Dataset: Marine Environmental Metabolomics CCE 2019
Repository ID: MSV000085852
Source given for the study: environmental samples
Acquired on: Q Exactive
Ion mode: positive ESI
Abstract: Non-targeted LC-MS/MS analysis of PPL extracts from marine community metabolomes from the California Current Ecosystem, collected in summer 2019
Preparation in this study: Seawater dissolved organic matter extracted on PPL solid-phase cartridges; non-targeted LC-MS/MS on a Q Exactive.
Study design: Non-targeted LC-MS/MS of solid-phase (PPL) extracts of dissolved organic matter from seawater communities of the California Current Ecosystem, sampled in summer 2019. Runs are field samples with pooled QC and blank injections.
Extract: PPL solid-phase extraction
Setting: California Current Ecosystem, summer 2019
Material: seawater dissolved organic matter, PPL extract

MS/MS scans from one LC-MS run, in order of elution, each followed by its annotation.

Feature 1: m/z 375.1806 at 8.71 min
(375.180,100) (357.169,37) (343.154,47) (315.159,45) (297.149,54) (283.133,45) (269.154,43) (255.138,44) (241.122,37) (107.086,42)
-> Ion formula C21H27O6+; adduct and structure open.
Fragment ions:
375.180: C21H27O6+ precursor
343.154: C20H23O5+
315.159: C19H23O4+
297.149: C19H21O3+
283.133: C18H19O3+
269.154: C18H21O2+
241.122: C16H17O2+
107.086: C8H11+

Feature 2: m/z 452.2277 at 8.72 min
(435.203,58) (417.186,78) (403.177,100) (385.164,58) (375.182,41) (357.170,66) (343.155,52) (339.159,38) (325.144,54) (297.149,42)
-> Ion formula C23H34NO8+; adduct and structure open. Class: Prenol lipids.
Fragment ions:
435.203: C23H31O8+
403.177: C22H27O7+
375.182: C21H27O6+
357.170: C21H25O5+
343.155: C20H23O5+
339.159: C21H23O4+
325.144: C20H21O4+

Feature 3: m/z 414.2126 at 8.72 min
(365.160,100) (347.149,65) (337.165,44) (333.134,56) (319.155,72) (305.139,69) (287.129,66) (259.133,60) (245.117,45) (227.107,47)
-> C20H32NO8+; most likely C20H28O8 as [M+NH4]+. No structure assigned.
Fragment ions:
365.160: C19H25O7+
347.149: C19H23O6+
337.165: C18H25O6+
333.134: C18H21O6+
319.155: C18H23O5+
305.139: C17H21O5+
287.129: C17H19O4+
227.107: C15H15O2+
